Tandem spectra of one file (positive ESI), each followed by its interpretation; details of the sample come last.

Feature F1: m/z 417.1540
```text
145.0645 ... 3
149.0595 ... 4 = C9H9O2+
167.0700 ... 100 = C9H11O3+
168.0734 ... 6
173.0595 ... 19 = C11H9O2+
181.0492 ... 45 = C9H9O4+
191.0700 ... 12 = C11H11O3+
205.0856 ... 6 = C12H13O3+
233.0805 ... 10 = C13H13O4+
235.0961 ... 5 = C13H15O4+
387.1431 ... 13 = C21H23O7+ loss of CH2O
417.1528 ... 33 = C22H25O8+ precursor
```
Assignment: The ion is C22H25O8+. Retention time: 4.4 min.

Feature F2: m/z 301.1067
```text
91.0542 ... 7 = C7H7+
99.0440 ... 4 = C5H7O2+
119.0490 ... 7 = C8H7O+
127.1116 ... 4
149.0595 ... 4 = C9H9O2+
153.0695 ... 5 = C12H9+
165.0698 ... 4 = C13H9+
181.0645 ... 16 = C13H9O+
183.0804 ... 5 = C13H11O+
195.0801 ... 7 = C14H11O+
198.0674 ... 5 = C13H10O2+•
209.0595 ... 5 = C14H9O2+ loss of C3H8O3
211.0753 ... 4 = C14H11O2+ loss of C3H6O3
213.0907 ... 14 = C14H13O2+ loss of C3H4O3
223.0753 ... 6 = C15H11O2+ loss of C2H6O3
226.0622 ... 7 = C14H10O3+•
241.0855 ... 19 = C15H13O3+ loss of C2H4O2
251.0701 ... 5 = C16H11O3+ loss of CH6O2
258.0879 ... 5 = C15H14O4+•
261.1095 ... 4
269.0804 ... 7 = C16H13O4+ loss of CH4O
301.1066 ... 100 = C17H17O5+ precursor
```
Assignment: Likely formula C17H16O5 ([M+H]+, ion C17H17O5+). Retention time: 4.4 min.

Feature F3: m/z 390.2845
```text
67.0543 ... 23 = C5H7+
71.0855 ... 12 = C5H11+
76.0392 ... 100 = C2H6NO2+
81.0698 ... 43 = C6H9+
83.0854 ... 11 = C6H11+
93.0697 ... 11 = C7H9+
95.0854 ... 58 = C7H11+
107.0854 ... 13 = C8H11+
109.1011 ... 49 = C8H13+
121.1010 ... 16 = C9H13+
123.1166 ... 18 = C9H15+
135.1166 ... 13 = C10H15+
149.0231 ... 65 = C8H5O3+
149.1322 ... 11 = C11H17+
251.1250 ... 18
261.2210 ... 42 = C18H29O+
279.2313 ... 82 = C18H31O2+
280.2346 ... 10
308.2580 ... 19 = C19H34NO2+ loss of CH6O4
336.2530 ... 35 = C20H34NO3+ loss of 3 H2O
354.2633 ... 75 = C20H36NO4+ loss of 2 H2O
355.2672 ... 11
```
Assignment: Likely formula C20H39NO6 ([M+H]+, ion C20H40NO6+). Retention time: 4.2 min.
Ranked candidates for C20H39NO6 [M+H]+: 0.12 O=C(O)CNC(=O)CCCCCCCC(O)C(O)CCCCCCCCO (in silico); 0.88 other

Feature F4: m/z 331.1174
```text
137.0596 ... 10 = C8H9O2+
149.0596 ... 9 = C9H9O2+
151.0751 ... 4 = C9H11O2+
165.0697 ... 4 = C13H9+
167.0702 ... 3 = C9H11O3+
183.0803 ... 7 = C13H11O+
209.1166 ... 6
211.0750 ... 9 = C14H11O2+
225.0904 ... 4 = C15H13O2+
228.0777 ... 4 = C14H12O3+•
238.0621 ... 5 = C15H10O3+•
239.0692 ... 3 = C15H11O3+ loss of C3H8O3
243.1015 ... 5 = C15H15O3+ loss of C3H4O3
253.0856 ... 5 = C16H13O3+ loss of C2H6O3
256.0727 ... 5 = C15H12O4+•
269.0801 ... 4 = C16H13O4+ loss of C2H6O2
271.0964 ... 8 = C16H15O4+ loss of C2H4O2
295.1902 ... 4
299.0909 ... 6 = C17H15O5+ loss of CH4O
315.0857 ... 12 = C17H15O6+ loss of CH4
316.0911 ... 6
331.1170 ... 100 = C18H19O6+ precursor
```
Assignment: The ion is C18H19O6+. Retention time: 4.2 min.

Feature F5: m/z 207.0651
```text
84.9596 ... 11
91.0541 ... 5 = C7H7+
93.0698 ... 2 = C7H9+
102.9702 ... 3
119.0490 ... 15 = C8H7O+ loss of C3H4O3
121.0646 ... 4 = C8H9O+ loss of C3H2O3
123.0439 ... 3 = C7H7O2+ loss of C4H4O2
123.0803 ... 3 = C8H11O+ loss of C3O3
136.0517 ... 5 = C8H8O2+•
143.9966 ... 6
147.0438 ... 20 = C9H7O2+ loss of C2H4O2
147.1167 ... 2
149.0595 ... 4 = C9H9O2+ loss of C2H2O2
149.0958 ... 6
151.0751 ... 12 = C9H11O2+ loss of C2O2
164.0465 ... 19 = C9H8O3+•
174.0309 ... 3
177.0544 ... 3 = C10H9O3+ loss of CH2O
179.0700 ... 29 = C10H11O3+ loss of CO
189.1272 ... 2
192.0414 ... 10 = C10H8O4+•
207.0648 ... 100 = C11H11O4+ precursor
```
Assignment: The ion is C11H11O4+. Retention time: 4.2 min.

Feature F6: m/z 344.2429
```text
67.0542 ... 29 = C5H7+
71.0855 ... 31 = C5H11+
76.0392 ... 100 = C2H6NO2+
81.0698 ... 39 = C6H9+
93.0697 ... 28 = C7H9+
95.0853 ... 50 = C7H11+
99.0803 ... 44 = C6H11O+
107.0853 ... 24 = C8H11+
109.1010 ... 36 = C8H13+
113.0958 ... 29 = C7H13O+
119.0853 ... 23 = C9H11+
121.1010 ... 46 = C9H13+
133.1008 ... 22 = C10H13+
135.1166 ... 34 = C10H15+
137.0595 ... 51 = C8H9O2+
139.1115 ... 23 = C9H15O+
163.0751 ... 24 = C10H11O2+
191.0700 ... 33
233.1893 ... 35 = C16H25O+
251.2001 ... 63 = C16H27O2+ loss of C2H7NO3
313.1064 ... 60
326.2322 ... 40 = C18H32NO4+ loss of H2O
```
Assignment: Likely formula C18H33NO5 ([M+H]+, ion C18H34NO5+). Retention time: 4.7 min.

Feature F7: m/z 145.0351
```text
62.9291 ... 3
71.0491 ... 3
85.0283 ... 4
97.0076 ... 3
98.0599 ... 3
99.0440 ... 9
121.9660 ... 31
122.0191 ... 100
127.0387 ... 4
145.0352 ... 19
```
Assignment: No annotation. Retention time: 4.1 min.

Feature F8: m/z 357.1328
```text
137.0596 ... 60 = C8H9O2+
151.0388 ... 41 = C8H7O3+
161.0596 ... 17 = C10H9O2+
167.0700 ... 20 = C9H11O3+
177.0543 ... 28 = C10H9O3+
203.0700 ... 49 = C12H11O3+
209.1164 ... 22 = C12H17O3+
215.0699 ... 29 = C13H11O3+
254.2110 ... 32
277.0852 ... 19 = C18H13O3+ loss of C2H8O3
279.1014 ... 24 = C18H15O3+ loss of C2H6O3
281.1163 ... 17 = C18H17O3+ loss of C2H4O3
283.0954 ... 19 = C17H15O4+ loss of C3H6O2
295.0958 ... 36 = C18H15O4+ loss of C2H6O2
295.1895 ... 22
299.1269 ... 33 = C18H19O4+ loss of C2H2O2
307.0956 ... 43 = C19H15O4+ loss of CH6O2
309.1110 ... 27 = C19H17O4+ loss of CH4O2
325.1063 ... 23 = C19H17O5+ loss of CH4O
327.1221 ... 100 = C19H19O5+ loss of CH2O
339.1223 ... 25 = C20H19O5+ loss of H2O
357.1320 ... 87 = C20H21O6+ precursor
```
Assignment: Formula only (level 4): ion C20H21O6+; adduct uncertain. Retention time: 4.3 min.

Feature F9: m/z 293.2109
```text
71.0491 ... 63 = C4H7O+
85.0647 ... 30 = C5H9O+
95.0854 ... 34 = C7H11+
99.0440 ... 36 = C5H7O2+
105.0698 ... 58 = C8H9+
107.0854 ... 92 = C8H11+
119.0853 ... 31 = C9H11+
123.0802 ... 62 = C8H11O+
125.0960 ... 55 = C8H13O+
127.1115 ... 88 = C8H15O+
133.1009 ... 31 = C10H13+
135.1166 ... 28 = C10H15+
147.1167 ... 30 = C11H15+
149.0959 ... 30 = C10H13O+
155.1064 ... 54 = C9H15O2+
175.1479 ... 58 = C13H19+
189.1273 ... 50 = C13H17O+
193.1585 ... 100 = C13H21O+
211.1689 ... 57 = C13H23O2+ loss of C5H6O
247.0852 ... 30
275.2000 ... 40 = C18H27O2+ loss of H2O
293.2102 ... 58 = C18H29O3+ precursor
```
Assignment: The ion is C18H29O3+. Retention time: 4.2 min.

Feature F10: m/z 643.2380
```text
131.0491 ... 7 = C9H7O+
137.0595 ... 7 = C8H9O2+
161.0596 ... 7 = C10H9O2+
163.0751 ... 6 = C10H11O2+
167.0701 ... 81 = C9H11O3+
173.0594 ... 13 = C11H9O2+
181.0493 ... 100 = C9H9O4+
182.0528 ... 7
191.0701 ... 94 = C11H11O3+
195.0648 ... 6 = C10H11O4+
205.0860 ... 7 = C12H13O3+
207.0646 ... 6 = C11H11O4+
209.0804 ... 6 = C11H13O4+
219.1012 ... 7 = C13H15O3+
225.0754 ... 15 = C11H13O5+
233.0805 ... 12 = C13H13O4+
235.0960 ... 8 = C13H15O4+
263.0912 ... 17 = C14H15O5+
357.1333 ... 6 = C20H21O6+
385.1276 ... 11 = C21H21O7+
387.1426 ... 8 = C21H23O7+
417.1539 ... 33 = C22H25O8+
```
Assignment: Likely formula C33H38O13 ([M+H]+, ion C33H39O13+). Likely class: Furanoid lignans. Retention time: 4.5 min.

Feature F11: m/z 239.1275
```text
57.0337 ... 4 = C3H5O+
59.0493 ... 55 = C3H7O+
81.0698 ... 5 = C6H9+
85.0648 ... 3
89.0595 ... 20 = C4H9O2+
93.0698 ... 3
95.0490 ... 4 = C6H7O+
95.0854 ... 6 = C7H11+
105.0334 ... 86 = C7H5O+
106.0369 ... 3
109.0648 ... 4
117.0910 ... 4
119.0856 ... 4
123.0803 ... 4
133.0858 ... 8 = C6H13O3+
153.0908 ... 8 = C9H13O2+ loss of C4H6O2
163.0751 ... 100 = C10H11O2+ loss of C3H8O2
164.0786 ... 6
221.1167 ... 5 = C13H17O3+ loss of H2O
221.1528 ... 6
222.1484 ... 10
239.1264 ... 5 = C13H19O4+ precursor
```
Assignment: Likely formula C13H18O4 ([M+H]+, ion C13H19O4+). Retention time: 4.7 min.
Ranked candidates for C13H18O4 [M+H]+: 0.10 1-(2-hydroxypropoxy)propan-2-yl benzoate, CC(O)COCC(C)OC(=O)c1ccccc1; 0.90 other

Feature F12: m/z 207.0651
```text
84.9595 ... 8
91.0541 ... 6 = C7H7+
102.9702 ... 2
119.0490 ... 15 = C8H7O+ loss of C3H4O3
121.0645 ... 3 = C8H9O+ loss of C3H2O3
123.0439 ... 3 = C7H7O2+ loss of C4H4O2
123.0802 ... 2 = C8H11O+ loss of C3O3
125.9860 ... 2
136.0517 ... 5 = C8H8O2+•
143.9966 ... 5
147.0438 ... 19 = C9H7O2+ loss of C2H4O2
149.0230 ... 3 = C8H5O3+ loss of C3H6O
149.0595 ... 3 = C9H9O2+ loss of C2H2O2
149.0959 ... 4
151.0751 ... 12 = C9H11O2+ loss of C2O2
164.0464 ... 19 = C9H8O3+•
174.0309 ... 3 = C10H6O3+•
177.0544 ... 3 = C10H9O3+ loss of CH2O
177.0881 ... 2
179.0700 ... 29 = C10H11O3+ loss of CO
192.0414 ... 10 = C10H8O4+•
207.0648 ... 100 = C11H11O4+ precursor
```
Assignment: Likely formula C11H10O4 ([M+H]+, ion C11H11O4+). Retention time: 4.4 min.

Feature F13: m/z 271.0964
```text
55.0182 ... 3 = C3H3O+
91.0541 ... 7 = C7H7+
95.0854 ... 3
119.0490 ... 10 = C8H7O+
121.0645 ... 3 = C8H9O+
137.0596 ... 4 = C8H9O2+
149.0595 ... 3 = C9H9O2+
153.0696 ... 7 = C12H9+
155.0854 ... 8 = C12H11+
165.0696 ... 28 = C13H9+
181.0645 ... 5 = C13H9O+ loss of C3H6O3
183.0802 ... 34 = C13H11O+ loss of C3H4O3
193.0639 ... 13 = C14H9O+ loss of C2H6O3
211.0751 ... 40 = C14H11O2+ loss of C2H4O2
212.0812 ... 6
221.0593 ... 13 = C15H9O2+ loss of CH6O2
225.0906 ... 4 = C15H13O2+ loss of CH2O2
228.0779 ... 4 = C14H12O3+•
239.0698 ... 9 = C15H11O3+ loss of CH4O
242.0935 ... 4 = C15H14O3+•
243.1011 ... 5 = C15H15O3+ loss of CO
271.0961 ... 100 = C16H15O4+ precursor
```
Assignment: The ion is C16H15O4+. Likely class: Stilbenes. Retention time: 4.1 min.

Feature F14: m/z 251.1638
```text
59.0494 ... 23 = C3H7O+
81.0698 ... 30 = C6H9+
85.0647 ... 43 = C5H9O+
93.0698 ... 64 = C7H9+
95.0854 ... 37 = C7H11+
99.0439 ... 40 = C5H7O2+
105.0698 ... 29 = C8H9+
107.0853 ... 27 = C8H11+
109.0647 ... 28 = C7H9O+
109.1010 ... 21 = C8H13+
111.0803 ... 38 = C7H11O+
123.0803 ... 54 = C8H11O+
125.0959 ... 67 = C8H13O+
133.1010 ... 59 = C10H13+
135.0802 ... 27 = C9H11O+
151.1115 ... 61 = C10H15O+
169.1220 ... 94 = C10H17O2+ loss of C5H6O
175.1116 ... 39 = C12H15O+ loss of C3H8O2
193.0858 ... 33 = C11H13O3+ loss of C4H10
215.1430 ... 24 = C15H19O+ loss of 2 H2O
233.1533 ... 53 = C15H21O2+ loss of H2O
251.1632 ... 100 = C15H23O3+ precursor
```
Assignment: The ion is C15H23O3+. Retention time: 4.7 min.

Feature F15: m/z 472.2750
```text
59.0494 ... 5 = C3H7O+
61.0286 ... 5 = C2H5O2+
69.0335 ... 6 = C4H5O+
73.0284 ... 6 = C3H5O2+
85.0283 ... 100 = C4H5O2+
87.0440 ... 7 = C4H7O2+
89.0596 ... 15 = C4H9O2+
91.0389 ... 8 = C3H7O3+
97.0283 ... 23 = C5H5O2+
99.0440 ... 5 = C5H7O2+
109.0284 ... 7 = C6H5O2+
127.0388 ... 42 = C6H7O3+
133.0858 ... 8 = C6H13O3+
145.0494 ... 90 = C6H9O4+
146.0529 ... 4
163.0599 ... 18 = C6H11O5+
177.1118 ... 3
215.1273 ... 6 = C11H19O4+
216.1310 ... 6
```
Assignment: Likely formula C20H38O11 ([M+NH4]+, ion C20H42NO11+). Retention time: 4.2 min.
Ranked candidates for C20H38O11 [M+NH4]+: 0.18 CCCCCCCCOC1OC(CO)C(OC2OC(CO)C(O)C(O)C2O)C(O)C1O; 0.82 other

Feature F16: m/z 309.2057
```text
59.0494 ... 42 = C3H7O+
71.0491 ... 45 = C4H7O+
76.0393 ... 51
81.0698 ... 37 = C6H9+
83.0490 ... 60 = C5H7O+
93.0698 ... 37 = C7H9+
95.0854 ... 39 = C7H11+
99.0439 ... 100 = C5H7O2+
107.0854 ... 42 = C8H11+
109.0647 ... 34 = C7H9O+
121.1011 ... 33 = C9H13+
123.0803 ... 44 = C8H11O+
125.0959 ... 36 = C8H13O+
149.0959 ... 35 = C10H13O+
163.1115 ... 39 = C11H15O+
177.0544 ... 54
205.1221 ... 36 = C13H17O2+
273.1844 ... 43 = C18H25O2+ loss of 2 H2O
277.0859 ... 51
281.1166 ... 66
291.1949 ... 84 = C18H27O3+ loss of H2O
309.2047 ... 67 = C18H29O4+ precursor
```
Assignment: The ion is C18H29O4+. Retention time: 4.3 min.

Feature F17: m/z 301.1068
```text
91.0541 ... 7 = C7H7+
107.0490 ... 4 = C7H7O+
119.0489 ... 7 = C8H7O+
153.0694 ... 4 = C12H9+
165.0699 ... 5 = C13H9+
167.0853 ... 4 = C13H11+
181.0645 ... 16 = C13H9O+
183.0802 ... 5 = C13H11O+
195.0804 ... 9 = C14H11O+
198.0672 ... 5 = C13H10O2+•
208.0521 ... 4 = C14H8O2+•
209.0593 ... 6 = C14H9O2+ loss of C3H8O3
211.0747 ... 4 = C14H11O2+ loss of C3H6O3
213.0907 ... 15 = C14H13O2+ loss of C3H4O3
223.0746 ... 7 = C15H11O2+ loss of C2H6O3
226.0620 ... 8 = C14H10O3+•
241.0854 ... 20 = C15H13O3+ loss of C2H4O2
251.0656 ... 4
258.0885 ... 4 = C15H14O4+•
269.0800 ... 5 = C16H13O4+ loss of CH4O
272.1036 ... 4 = C16H16O4+•
301.1063 ... 100 = C17H17O5+ precursor
```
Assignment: Likely formula C17H16O5 ([M+H]+, ion C17H17O5+). Retention time: 4.8 min.

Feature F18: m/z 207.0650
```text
84.9596 ... 12
91.0541 ... 5 = C7H7+
102.9701 ... 3
119.0490 ... 15 = C8H7O+ loss of C3H4O3
121.0646 ... 3 = C8H9O+ loss of C3H2O3
123.0439 ... 3 = C7H7O2+ loss of C4H4O2
123.0802 ... 3 = C8H11O+ loss of C3O3
125.9859 ... 2
136.0518 ... 5 = C8H8O2+•
143.9966 ... 7
147.0438 ... 20 = C9H7O2+ loss of C2H4O2
149.0231 ... 2 = C8H5O3+ loss of C3H6O
149.0596 ... 3 = C9H9O2+ loss of C2H2O2
149.0959 ... 3
151.0751 ... 13 = C9H11O2+ loss of C2O2
164.0465 ... 20 = C9H8O3+•
167.0125 ... 3
174.0309 ... 3 = C10H6O3+•
177.0544 ... 3 = C10H9O3+ loss of CH2O
179.0700 ... 29 = C10H11O3+ loss of CO
192.0415 ... 10 = C10H8O4+•
207.0648 ... 100 = C11H11O4+ precursor
```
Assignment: The ion is C11H11O4+. Retention time: 4.9 min.

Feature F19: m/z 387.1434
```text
107.0491 ... 14 = C7H7O+
137.0596 ... 88 = C8H9O2+
167.0700 ... 80 = C9H11O3+
181.0494 ... 28 = C9H9O4+
191.0700 ... 26 = C11H11O3+
195.0649 ... 18 = C10H11O4+
203.0697 ... 17 = C12H11O3+
265.0854 ... 15 = C17H13O3+
277.0851 ... 14 = C18H13O3+
279.1006 ... 15 = C18H15O3+
291.1010 ... 18 = C19H15O3+ loss of C2H8O4
305.0801 ... 35 = C19H13O4+ loss of C2H10O3
307.0957 ... 17 = C19H15O4+ loss of C2H8O3
309.1112 ... 24 = C19H17O4+ loss of C2H6O3
319.0956 ... 29 = C20H15O4+ loss of CH8O3
337.1064 ... 60 = C20H17O5+ loss of CH6O2
339.1217 ... 19 = C20H19O5+ loss of CH4O2
351.1223 ... 28 = C21H19O5+ loss of 2 H2O
351.2145 ... 14
357.1327 ... 31 = C20H21O6+ loss of CH2O
369.1323 ... 22 = C21H21O6+ loss of H2O
387.1415 ... 100 = C21H23O7+ precursor
```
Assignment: The ion is C21H23O7+. Retention time: 4.4 min.

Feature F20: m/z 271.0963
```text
81.0698 ... 3 = C6H9+
91.0541 ... 8 = C7H7+
95.0853 ... 4
119.0491 ... 10 = C8H7O+
137.0595 ... 5 = C8H9O2+
153.0697 ... 7 = C12H9+
155.0852 ... 7 = C12H11+
165.0696 ... 30 = C13H9+
181.0645 ... 6 = C13H9O+ loss of C3H6O3
183.0803 ... 39 = C13H11O+ loss of C3H4O3
193.0641 ... 14 = C14H9O+ loss of C2H6O3
207.0437 ... 4
210.0669 ... 3
211.0750 ... 42 = C14H11O2+ loss of C2H4O2
212.0806 ... 6
221.0594 ... 15 = C15H9O2+ loss of CH6O2
225.0907 ... 4 = C15H13O2+ loss of CH2O2
228.0776 ... 4 = C14H12O3+•
239.0700 ... 10 = C15H11O3+ loss of CH4O
242.0932 ... 5 = C15H14O3+•
243.1010 ... 7 = C15H15O3+ loss of CO
271.0961 ... 100 = C16H15O4+ precursor
```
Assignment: The ion is C16H15O4+. Retention time: 4.3 min.

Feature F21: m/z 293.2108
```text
71.0855 ... 13 = C5H11+
81.0699 ... 13 = C6H9+
93.0697 ... 14 = C7H9+
95.0491 ... 35 = C6H7O+
95.0854 ... 17 = C7H11+
99.0439 ... 13 = C5H7O2+
99.0804 ... 14 = C6H11O+
107.0853 ... 16 = C8H11+
109.1011 ... 14 = C8H13+
119.0853 ... 10 = C9H11+
123.0803 ... 11 = C8H11O+
125.0959 ... 11 = C8H13O+
127.1115 ... 13 = C8H15O+
133.1011 ... 12 = C10H13+
147.1166 ... 11 = C11H15+
149.0959 ... 14 = C10H13O+
151.1115 ... 29 = C10H15O+
155.1064 ... 12 = C9H15O2+
163.1115 ... 16 = C11H15O+
223.1324 ... 17 = C13H19O3+ loss of C5H10
275.2000 ... 25 = C18H27O2+ loss of H2O
293.2105 ... 100 = C18H29O3+ precursor
```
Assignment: The ion is C18H29O3+. Retention time: 4.9 min.

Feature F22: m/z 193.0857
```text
81.0698 ... 4
91.0541 ... 4 = C7H7+
93.0697 ... 9 = C7H9+
95.0854 ... 4 = C7H11+ loss of C4H2O3
105.0697 ... 30 = C8H9+ loss of C3H4O3
107.0853 ... 9 = C8H11+ loss of C3H2O3
115.0539 ... 4
119.0853 ... 9 = C9H11+ loss of C2H2O3
133.0646 ... 47 = C9H9O+ loss of C2H4O2
133.1009 ... 22
135.0439 ... 4 = C8H7O2+ loss of C3H6O
135.0803 ... 6 = C9H11O+ loss of C2H2O2
135.1166 ... 41
137.0958 ... 3
147.1166 ... 7
161.0594 ... 100 = C10H9O2+ loss of CH4O
162.0625 ... 6
175.1115 ... 6
175.1477 ... 22
193.0856 ... 28 = C11H13O3+ precursor
```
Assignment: The ion is C11H13O3+. Retention time: 4.5 min.

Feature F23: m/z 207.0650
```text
84.9595 ... 7
91.0540 ... 5 = C7H7+
93.0697 ... 2 = C7H9+
102.9700 ... 2
119.0490 ... 15 = C8H7O+ loss of C3H4O3
121.0646 ... 3 = C8H9O+ loss of C3H2O3
123.0438 ... 3 = C7H7O2+ loss of C4H4O2
123.0802 ... 2 = C8H11O+ loss of C3O3
133.0647 ... 2 = C9H9O+ loss of C2H2O3
136.0517 ... 5 = C8H8O2+•
143.9965 ... 4
147.0437 ... 21 = C9H7O2+ loss of C2H4O2
149.0230 ... 2 = C8H5O3+ loss of C3H6O
149.0594 ... 3 = C9H9O2+ loss of C2H2O2
149.0957 ... 1
151.0750 ... 12 = C9H11O2+ loss of C2O2
164.0464 ... 19 = C9H8O3+•
174.0309 ... 3 = C10H6O3+•
177.0542 ... 3 = C10H9O3+ loss of CH2O
179.0699 ... 28 = C10H11O3+ loss of CO
192.0413 ... 10 = C10H8O4+•
207.0648 ... 100 = C11H11O4+ precursor
```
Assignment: Likely formula C11H10O4 ([M+H]+, ion C11H11O4+). Retention time: 4.7 min.

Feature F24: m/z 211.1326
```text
81.0334 ... 100 = C5H5O+
81.0698 ... 34 = C6H9+
83.0490 ... 32 = C5H7O+
83.0854 ... 53 = C6H11+
91.0541 ... 23 = C7H7+
93.0698 ... 24 = C7H9+
95.0490 ... 45 = C6H7O+
95.0854 ... 33 = C7H11+
99.0440 ... 37 = C5H7O2+
105.0334 ... 53 = C7H5O+
105.0698 ... 23 = C8H9+
111.0804 ... 27 = C7H11O+
119.0854 ... 32 = C9H11+ loss of C3H8O3
133.1010 ... 40 = C10H13+ loss of C2H6O3
147.1166 ... 31 = C11H15+ loss of CH2O2 + H2O
149.0595 ... 98 = C9H9O2+ loss of C3H10O
153.0908 ... 24 = C9H13O2+ loss of C3H6O
157.1010 ... 28 = C12H13+ loss of 3 H2O
175.1116 ... 44 = C12H15O+ loss of 2 H2O
175.1478 ... 27
193.1222 ... 99 = C12H17O2+ loss of H2O
211.1319 ... 50 = C12H19O3+ precursor
```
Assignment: The ion is C12H19O3+. Retention time: 4.9 min.

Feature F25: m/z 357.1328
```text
137.0596 ... 98 = C8H9O2+
151.0388 ... 29 = C8H7O3+
161.0594 ... 23 = C10H9O2+
165.0545 ... 21 = C9H9O3+
167.0699 ... 29 = C9H11O3+
175.0750 ... 21 = C11H11O2+
177.0543 ... 31 = C10H9O3+
203.0700 ... 60 = C12H11O3+
215.0698 ... 30 = C13H11O3+
247.0746 ... 25 = C17H11O2+
277.0860 ... 29 = C18H13O3+ loss of C2H8O3
279.1008 ... 33 = C18H15O3+ loss of C2H6O3
295.0960 ... 31 = C18H15O4+ loss of C2H6O2
299.1266 ... 21 = C18H19O4+ loss of C2H2O2
307.0959 ... 66 = C19H15O4+ loss of CH6O2
309.1111 ... 30 = C19H17O4+ loss of CH4O2
313.1068 ... 19 = C18H17O5+ loss of C2H4O
321.1115 ... 24 = C20H17O4+ loss of 2 H2O
325.1064 ... 31 = C19H17O5+ loss of CH4O
327.1222 ... 75 = C19H19O5+ loss of CH2O
339.1219 ... 28 = C20H19O5+ loss of H2O
357.1321 ... 100 = C20H21O6+ precursor
```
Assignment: The ion is C20H21O6+. Retention time: 4.4 min.

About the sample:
Source given for the study: built environment
Acquired on: Q Exactive
Sample: material: cloth surface swab; setting: research building; method: C18 positive ESI Q Exactive Plus; extract: 50% ethanol; surface location: elevatorFloor
Project: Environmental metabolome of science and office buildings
Tags: built environment
